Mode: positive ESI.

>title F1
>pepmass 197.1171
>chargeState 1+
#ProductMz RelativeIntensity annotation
93.070 0.04 C7H9+ (loss of C4H8O3)
105.034 0.05
107.085 0.77 C8H11+ (loss of C3H6O3)
109.101 0.04 C8H13+ (loss of C3H4O3)
111.984 0.05
132.958 0.05
133.101 0.32 C10H13+ (loss of CH2O2 + H2O)
135.117 0.18 C10H15+ (loss of CH2O3)
137.060 0.08 C8H9O2+ (loss of C3H8O)
151.112 0.06 C10H15O+ (loss of CH2O2)
155.974 0.16
161.096 0.17 C11H13O+ (loss of 2 H2O)
167.107 0.04
179.107 0.37 C11H15O2+ (loss of H2O)
197.117 1.00 C11H17O3+ precursor
$$$$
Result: Formula C11H16O3, ion [M+H]+. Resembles Loliolide (CC1(C)CC(O)CC2(C)OC(=O)C=C12) but not peak for peak; possibly an isomer. RT 2.9 min. Collision energy 30.

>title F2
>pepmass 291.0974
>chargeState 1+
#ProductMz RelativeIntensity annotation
130.065 0.60 C9H8N+ (loss of C5H7NO5)
146.060 0.07 C9H8NO+ (loss of C5H7NO4)
159.092 0.45 C10H11N2+ (loss of C4H4O5)
170.060 0.13 C11H8NO+ (loss of C3H7NO4)
184.076 0.14 C12H10NO+ (loss of C2H5NO4)
185.071 0.23 C11H9N2O+ (loss of C3H6O4)
187.087 0.05 C11H11N2O+ (loss of C3H4O4)
188.071 0.50 C11H10NO2+ (loss of C3H5NO3)
196.990 0.09
200.071 0.07 C12H10NO2+ (loss of C2H5NO3)
201.102 0.17 C12H13N2O+ (loss of C2H2O4)
207.010 0.13
225.021 0.22
227.082 0.58 C13H11N2O2+ (loss of CH2O2 + H2O)
231.077 0.06 C12H11N2O3+ (loss of C2H4O2)
245.092 1.00 C13H13N2O3+ (loss of CH2O2)
246.095 0.07
255.077 0.04 C14H11N2O3+ (loss of 2 H2O)
269.011 0.31
273.087 0.11 C14H13N2O4+ (loss of H2O)
291.097 0.07 C14H15N2O5+ precursor
$$$$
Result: Ion formula C14H15N2O5+; adduct and structure open. (p = 1.00). RT 2.9 min. Collision energy 30.

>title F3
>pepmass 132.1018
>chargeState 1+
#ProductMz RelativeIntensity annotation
86.096 1.00 C5H12N+ (loss of CH2O2)
103.054 0.04
132.102 0.13 C6H14NO2+ precursor
$$$$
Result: C6H14NO2+; most likely C6H13NO2 as [M+H]+. No structure assigned. (p = 0.99). RT 2.9 min. Collision energy 30.
Candidates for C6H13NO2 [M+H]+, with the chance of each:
  2-(propylamino)propanoic acid, CCCNC(C)C(=O)O (0.07)
  Leucine, CC(C)CC(N)C(=O)O (0.07)
  something else (0.86)

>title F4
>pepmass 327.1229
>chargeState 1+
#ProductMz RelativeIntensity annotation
88.076 0.07
91.054 0.30 C7H7+
131.049 0.05 C9H7O+ (loss of C10H12O4)
133.029 0.07 C8H5O2+ (loss of C11H14O3)
137.060 1.00 C8H9O2+ (loss of C11H10O3)
138.063 0.05
147.044 0.26 C9H7O2+ (loss of C10H12O3)
149.027 0.07
149.059 0.06 C9H9O2+ (loss of C10H10O3)
151.075 0.04 C9H11O2+ (loss of C10H8O3)
161.060 0.71 C10H9O2+ (loss of C9H10O3)
162.065 0.07
163.075 0.06 C10H11O2+ (loss of C9H8O3)
173.060 0.16 C11H9O2+ (loss of C8H10O3)
175.075 0.07 C11H11O2+ (loss of C8H8O3)
185.059 0.07 C12H9O2+ (loss of C7H10O3)
203.069 0.09
231.080 0.05 C17H11O+ (loss of C2H8O4)
247.076 0.06
249.091 0.10 C17H13O2+ (loss of C2H6O3)
251.105 0.06
259.075 0.07 C18H11O2+ (loss of CH8O3)
265.085 0.07 C17H13O3+ (loss of C2H6O2)
267.101 0.07 C17H15O3+ (loss of C2H4O2)
277.086 0.21 C18H13O3+ (loss of CH6O2)
279.101 0.05 C18H15O3+ (loss of CH4O2)
281.113 0.05
285.113 0.07 C17H17O4+ (loss of C2H2O)
291.103 0.06
294.088 0.06
295.095 0.10 C18H15O4+ (loss of CH4O)
297.112 0.16 C18H17O4+ (loss of CH2O)
308.100 0.06
309.112 0.24 C19H17O4+ (loss of H2O)
311.091 0.05 C18H15O5+ (loss of CH4)
327.123 0.76 C19H19O5+ precursor
$$$$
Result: Ion formula C19H19O5+; adduct and structure open. (p = 1.00). RT 2.9 min. Collision energy 30.

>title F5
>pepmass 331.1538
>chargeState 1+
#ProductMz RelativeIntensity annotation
60.044 0.11
70.065 0.05
84.081 0.07
86.097 0.05
91.054 0.09 C7H7+
119.049 0.07 C8H7O+
137.060 0.51 C8H9O2+ (loss of C11H14O3)
149.060 0.15 C9H9O2+ (loss of C10H14O3)
151.075 1.00 C9H11O2+ (loss of C10H12O3)
157.065 0.09 C11H9O+ (loss of C8H14O4)
161.060 0.08 C10H9O2+ (loss of C9H14O3)
163.075 0.23 C10H11O2+ (loss of C9H12O3)
165.090 0.06 C10H13O2+ (loss of C9H10O3)
189.091 0.38 C12H13O2+ (loss of C7H10O3)
194.118 0.14
195.080 0.10 C14H11O+ (loss of C5H12O4)
207.101 0.06 C12H15O3+ (loss of C7H8O2)
211.132 0.09 C12H19O3+ (loss of C7H4O2)
221.098 0.06
223.075 0.08
225.090 0.06 C15H13O2+ (loss of C4H10O3)
227.107 0.31 C15H15O2+ (loss of C4H8O3)
238.086 0.06
244.098 0.05
249.092 0.07 C17H13O2+ (loss of C2H10O3)
253.087 0.16 C16H13O3+ (loss of C3H10O2)
253.123 0.19 C17H17O2+ (loss of C2H6O3)
255.102 0.38 C16H15O3+ (loss of C3H8O2)
267.102 0.06 C17H15O3+ (loss of C2H8O2)
271.099 0.08
281.118 0.09
285.112 0.28 C17H17O4+ (loss of C2H6O)
286.109 0.37
287.129 0.55
299.091 0.06
313.149 0.17
$$$$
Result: C19H23O5+; most likely C19H22O5 as [M+H]+. No structure assigned. (p = 0.93). RT 3.0 min. Collision energy 30.

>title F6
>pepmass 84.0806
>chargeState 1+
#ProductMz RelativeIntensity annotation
42.034 1.00 C2H4N+ (loss of C3H6)
43.054 0.07 C3H7+ (loss of C2H3N)
55.054 0.05 C4H7+ (loss of CH3N)
84.081 0.09 C5H10N+ precursor
$$$$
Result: Ion formula C5H10N+; adduct and structure open. (p = 0.99). RT 3.0 min. Collision energy 30.

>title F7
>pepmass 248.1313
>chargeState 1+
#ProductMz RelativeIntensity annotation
55.054 0.08 C4H7+ (loss of C7H15NO3S)
67.054 0.70 C5H7+ (loss of C6H15NO3S)
69.070 0.14 C5H9+ (loss of C6H13NO3S)
81.070 0.09 C6H9+ (loss of C5H13NO3S)
83.085 0.11 C6H11+ (loss of C5H11NO3S)
88.039 0.81 C3H6NO2+ (loss of C8H16OS)
89.006 0.05 C3H5OS+ (loss of C8H17NO2)
97.101 0.06 C7H13+ (loss of C4H9NO3S)
107.086 0.07 C8H11+ (loss of C3H11NO3S)
109.101 1.00 C8H13+ (loss of C3H9NO3S)
110.105 0.04
120.080 0.05 C8H10N+ (loss of C3H12O3S)
136.062 0.06
141.073 0.09 C8H13S+ (loss of C3H9NO3)
143.089 0.04 C8H15S+ (loss of C3H7NO3)
147.044 0.08
159.083 0.73 C8H15OS+ (loss of C3H7NO2)
188.070 0.12
201.103 0.08
202.087 0.12
230.120 0.14 C11H20NO2S+ (loss of H2O)
231.105 0.25 C11H19O3S+ (loss of NH3)
248.133 0.30 C11H22NO3S+ precursor
$$$$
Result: C11H22NO3S+; most likely C11H21NO3S as [M+H]+. No structure assigned. (p = 0.77). RT 3.0 min. Collision energy 30.

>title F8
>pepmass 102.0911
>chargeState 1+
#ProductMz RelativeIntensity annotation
42.034 0.04 C2H4N+ (loss of C3H8O)
43.018 0.02 C2H3O+ (loss of C3H9N)
43.054 0.02 C3H7+ (loss of C2H5NO)
56.049 0.05 C3H6N+ (loss of C2H6O)
56.965 0.04
57.070 0.04 C4H9+ (loss of CH3NO)
58.065 0.15 C3H8N+ (loss of C2H4O)
60.044 0.48 C2H6NO+ (loss of C3H6)
61.007 0.05
70.013 0.25
79.018 0.28
84.081 0.40 C5H10N+ (loss of H2O)
85.028 0.02
85.065 0.05 C5H9O+ (loss of NH3)
86.096 0.12
88.023 0.03
102.091 1.00 C5H12NO+ precursor
$$$$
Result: Ion formula C5H12NO+; adduct and structure open. May be an in-source fragment. (p = 0.98). RT 3.0 min. Collision energy 30.

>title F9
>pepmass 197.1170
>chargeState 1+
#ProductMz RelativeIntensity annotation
81.070 0.04 C6H9+ (loss of C5H8O3)
82.073 0.02
83.049 0.02 C5H7O+ (loss of C6H10O2)
91.054 0.02 C7H7+ (loss of C4H10O3)
93.070 0.06 C7H9+ (loss of C4H8O3)
95.085 0.04 C7H11+ (loss of C4H6O3)
97.065 0.03
105.070 0.04 C8H9+ (loss of C3H8O3)
107.085 0.52 C8H11+ (loss of C3H6O3)
109.101 0.03 C8H13+ (loss of C3H4O3)
111.984 0.04
119.085 0.08 C9H11+ (loss of C2H6O3)
121.101 0.08
125.060 0.03
132.958 0.04
133.101 0.26 C10H13+ (loss of CH2O2 + H2O)
135.117 0.04 C10H15+ (loss of CH2O3)
136.120 0.02
137.060 0.03 C8H9O2+ (loss of C3H8O)
139.075 0.03
149.096 0.08
151.112 0.14 C10H15O+ (loss of CH2O2)
155.974 0.14
161.096 0.13 C11H13O+ (loss of 2 H2O)
167.107 0.31
173.985 0.03
179.107 0.46 C11H15O2+ (loss of H2O)
197.117 1.00 C11H17O3+ precursor
$$$$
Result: Tentative: Loliolide (C11H16O3, [M+H]+), CC1(C)CC(O)CC2(C)OC(=O)C=C12, or a close isomer. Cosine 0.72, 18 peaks. RT 3.0 min. Collision energy 30.

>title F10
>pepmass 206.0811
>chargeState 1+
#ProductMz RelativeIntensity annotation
85.029 0.05
105.070 0.04
118.065 0.50 C8H8N+ (loss of C3H4O3)
119.049 0.05
119.085 0.04
120.081 0.32
123.080 0.04
123.117 0.04
130.065 0.41 C9H8N+ (loss of C2H4O3)
132.081 0.13 C9H10N+ (loss of C2H2O3)
144.081 0.11 C10H10N+ (loss of CH2O3)
146.060 0.48 C9H8NO+ (loss of C2H4O2)
147.044 0.08
147.117 0.08
149.096 0.04
160.076 0.89 C10H10NO+ (loss of CH2O2)
161.079 0.04
161.133 0.08
164.047 0.04
170.060 0.24 C11H8NO+ (loss of 2 H2O)
174.054 0.04
175.039 0.08
179.070 0.06
188.071 0.99 C11H10NO2+ (loss of H2O)
189.074 0.10
189.127 0.10
206.081 1.00 C11H12NO3+ precursor
$$$$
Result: Level 3: C11H11NO3 | [M+H]+ | Indolelactic acid or isomer | O=C(O)C(O)Cc1c[nH]c2ccccc12. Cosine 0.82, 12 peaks. RT 3.0 min. Collision energy 30.

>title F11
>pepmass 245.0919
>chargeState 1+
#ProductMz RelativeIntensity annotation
70.065 0.09 C4H8N+ (loss of C9H5NO3)
120.081 0.10 C8H10N+ (loss of C5H3NO3)
132.081 0.14 C9H10N+ (loss of C4H3NO3)
159.092 1.00 C10H11N2+ (loss of C3H2O3)
160.076 0.06 C10H10NO+ (loss of C3H3NO2)
160.095 0.06
184.076 0.23 C12H10NO+ (loss of CH3NO2)
185.071 0.44 C11H9N2O+ (loss of C2H4O2)
200.071 0.09 C12H10NO2+ (loss of CH3NO)
201.102 0.21 C12H13N2O+ (loss of CO2)
227.082 0.65 C13H11N2O2+ (loss of H2O)
228.084 0.05
245.091 0.52 C13H13N2O3+ precursor
$$$$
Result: Ion formula C13H13N2O3+; adduct and structure open. (p = 0.92). RT 3.0 min. Collision energy 30.

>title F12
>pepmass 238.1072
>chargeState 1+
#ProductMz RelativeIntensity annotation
69.033 0.04 C4H5O+ (loss of C8H11NO3)
69.070 0.04 C5H9+ (loss of C7H7NO4)
71.049 0.13 C4H7O+ (loss of C8H9NO3)
81.070 0.23 C6H9+ (loss of C6H7NO4)
93.070 0.09 C7H9+ (loss of C5H7NO4)
95.086 0.08 C7H11+ (loss of C5H5NO4)
99.080 0.14 C6H11O+ (loss of C6H5NO3)
105.070 0.04 C8H9+ (loss of C4H7NO4)
107.085 0.09 C8H11+ (loss of C4H5NO4)
109.065 0.07 C7H9O+ (loss of C5H7NO3)
109.101 0.11 C8H13+ (loss of C4H3NO4)
119.086 0.04 C9H11+ (loss of C3H5NO4)
120.081 1.00 C8H10N+ (loss of C4H6O4)
121.084 0.04
121.101 0.05 C9H13+ (loss of C3H3NO4)
123.117 0.05 C9H15+ (loss of C3HNO4)
125.096 0.04 C8H13O+ (loss of C4H3NO3)
127.075 0.10 C7H11O2+ (loss of C5H5NO2)
127.112 0.17
131.086 0.04 C10H11+ (loss of C2H5NO4)
133.101 0.16 C10H13+ (loss of C2H3NO4)
145.101 0.07 C11H13+ (loss of CH3NO4)
151.112 0.29 C10H15O+ (loss of C2HNO3)
152.115 0.04
155.107 0.09 C9H15O2+ (loss of C3HNO2)
159.117 0.06
166.086 0.12 C9H12NO2+ (loss of C3H4O2)
192.102 0.48 C11H14NO2+ (loss of CH2O2)
219.138 0.05
219.174 0.06
$$$$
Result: C12H16NO4+; most likely C12H15NO4 as [M+H]+. No structure assigned. (p = 0.99). RT 3.0 min. Collision energy 30.
Candidates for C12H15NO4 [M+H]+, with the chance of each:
  N-lactoyl-phenylalanine, CC(O)C(=O)NC(Cc1ccccc1)C(=O)O (0.46)
  3-hydroxypropionyl phenylalanine, O=C(CCO)NC(Cc1ccccc1)C(=O)O (0.03)
  something else (0.51)

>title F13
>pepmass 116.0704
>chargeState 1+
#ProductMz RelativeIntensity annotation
70.065 1.00 C4H8N+ (loss of CH2O2)
116.071 0.90 C5H10NO2+ precursor
$$$$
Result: Ion formula C5H10NO2+; adduct and structure open. May be an in-source fragment. (p = 1.00). RT 3.0 min. Collision energy 30.

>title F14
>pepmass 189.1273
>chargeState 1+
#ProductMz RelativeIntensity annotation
43.018 0.08 C2H3O+ (loss of C11H14)
60.081 0.06
69.034 0.02 C4H5O+ (loss of C9H12)
72.081 0.03
84.081 0.10
105.070 0.03 C8H9+ (loss of C5H8O)
119.085 0.05 C9H11+ (loss of C4H6O)
130.086 0.10
131.085 0.02 C10H11+ (loss of C3H6O)
133.101 0.02 C10H13+ (loss of C3H4O)
143.085 0.02 C11H11+ (loss of C2H6O)
144.081 0.01
145.101 0.07 C11H13+ (loss of C2H4O)
146.060 0.07
147.064 0.01
147.081 0.03 C10H11O+ (loss of C3H6)
147.117 0.06 C11H15+ (loss of C2H2O)
156.093 0.12 C12H12+•
159.117 0.08 C12H15+ (loss of CH2O)
161.133 0.02 C12H17+ (loss of CO)
170.061 0.04
171.117 0.37 C13H15+ (loss of H2O)
172.120 0.02
174.104 0.04 C12H14O+•
189.127 1.00 C13H17O+ precursor
$$$$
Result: Precursor ion composition C13H17O+; no structure assigned. RT 3.1 min. Collision energy 30.

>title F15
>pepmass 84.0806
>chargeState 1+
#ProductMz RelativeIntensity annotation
42.034 1.00 C2H4N+ (loss of C3H6)
43.054 0.07 C3H7+ (loss of C2H3N)
55.054 0.05 C4H7+ (loss of CH3N)
84.081 0.09 C5H10N+ precursor
$$$$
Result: Ion formula C5H10N+; adduct and structure open. (p = 0.99). RT 3.1 min. Collision energy 30.

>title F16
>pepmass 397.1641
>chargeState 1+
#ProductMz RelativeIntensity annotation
136.062 0.09
137.060 0.59 C8H9O2+
151.076 0.11 C9H11O2+
161.059 0.09 C10H9O2+
175.076 0.04 C11H11O2+
187.075 0.04 C12H11O2+
191.070 0.05 C11H11O3+
199.075 0.07 C13H11O2+ (loss of C10H14O4)
202.060 0.10
213.091 0.20 C14H13O2+ (loss of C9H12O4)
215.107 0.06 C14H15O2+ (loss of C9H10O4)
225.091 0.09 C15H13O2+ (loss of C8H12O4)
243.101 0.23 C15H15O3+ (loss of C8H10O3)
255.102 0.06 C16H15O3+ (loss of C7H10O3)
273.113 0.80 C16H17O4+ (loss of C7H8O2)
274.117 0.08
291.102 0.04 C19H15O3+ (loss of C4H10O3)
303.100 0.04
305.118 0.04 C20H17O3+ (loss of C3H8O3)
307.096 0.07 C19H15O4+ (loss of C4H10O2)
308.103 0.07
317.117 0.04 C21H17O3+ (loss of C2H8O3)
320.103 0.04
321.112 0.08 C20H17O4+ (loss of C3H8O2)
333.110 0.06
335.128 0.09 C21H19O4+ (loss of C2H6O2)
336.136 0.05
339.121 0.04
349.145 0.07
351.122 0.17 C21H19O5+ (loss of C2H6O)
353.139 0.04 C21H21O5+ (loss of C2H4O)
354.146 0.27 C21H22O5+•
355.152 0.04
367.155 0.05
379.154 0.15 C23H23O5+ (loss of H2O)
397.162 1.00 C23H25O6+ precursor
$$$$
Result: Ion formula C23H25O6+; adduct and structure open. (p = 0.98). RT 3.1 min. Collision energy 30.

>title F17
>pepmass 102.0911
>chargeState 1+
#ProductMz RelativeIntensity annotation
41.039 0.02 C3H5+ (loss of C2H7NO)
42.034 0.04 C2H4N+ (loss of C3H8O)
43.018 0.02 C2H3O+ (loss of C3H9N)
43.054 0.02 C3H7+ (loss of C2H5NO)
56.050 0.05 C3H6N+ (loss of C2H6O)
56.965 0.05
57.070 0.05 C4H9+ (loss of CH3NO)
58.065 0.17 C3H8N+ (loss of C2H4O)
59.049 0.02 C3H7O+ (loss of C2H5N)
59.060 0.02
60.044 0.45 C2H6NO+ (loss of C3H6)
61.007 0.02
70.013 0.25
79.018 0.32
84.081 0.43 C5H10N+ (loss of H2O)
85.028 0.02
85.065 0.05 C5H9O+ (loss of NH3)
86.026 0.02
86.096 0.07
88.023 0.04
102.091 1.00 C5H12NO+ precursor
$$$$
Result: Ion formula C5H12NO+; adduct and structure open. (p = 0.98). RT 3.1 min. Collision energy 30.

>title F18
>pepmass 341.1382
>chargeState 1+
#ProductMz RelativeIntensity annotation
129.070 0.05 C10H9+
137.060 0.08 C8H9O2+
147.044 0.15 C9H7O2+ (loss of C11H14O3)
151.075 1.00 C9H11O2+ (loss of C11H10O3)
152.057 0.05
152.079 0.05
161.060 0.65 C10H9O2+ (loss of C10H12O3)
162.064 0.05
167.070 0.10 C9H11O3+ (loss of C11H10O2)
173.060 0.11 C11H9O2+ (loss of C9H12O3)
175.076 0.14 C11H11O2+ (loss of C9H10O3)
176.083 0.10
177.091 0.07 C11H13O2+ (loss of C9H8O3)
185.060 0.05 C12H9O2+ (loss of C8H12O3)
187.076 0.18 C12H11O2+ (loss of C8H10O3)
203.068 0.04
249.090 0.05 C17H13O2+ (loss of C3H8O3)
265.123 0.04 C18H17O2+ (loss of C2H4O3)
277.086 0.05 C18H13O3+ (loss of C2H8O2)
280.108 0.04
281.118 0.14 C18H17O3+ (loss of C2H4O2)
291.101 0.04 C19H15O3+ (loss of CH6O2)
292.109 0.06
293.116 0.04 C19H17O3+ (loss of CH4O2)
305.117 0.05 C20H17O3+ (loss of 2 H2O)
309.112 0.18 C19H17O4+ (loss of CH4O)
310.117 0.04
311.128 0.13 C19H19O4+ (loss of CH2O)
323.128 0.10 C20H19O4+ (loss of H2O)
323.183 0.08
341.141 0.34 C20H21O5+ precursor
$$$$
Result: Ion formula C20H21O5+; adduct and structure open. (p = 0.99). RT 3.1 min. Collision energy 30.

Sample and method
Source: Medicago sativa (alfalfa silage)
Mass spectrometer: Thermo Orbitrap Exploris 120
Treatment: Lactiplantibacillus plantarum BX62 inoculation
Material: alfalfa silage
Method: positive mode
Sample: factor: BX62 inoculation; chromatography: Reversed phase; Phenomenex Kinetex HILIC (50 x 2.1 mm, 2.6 μm); sample source: BX62 Silage
Study: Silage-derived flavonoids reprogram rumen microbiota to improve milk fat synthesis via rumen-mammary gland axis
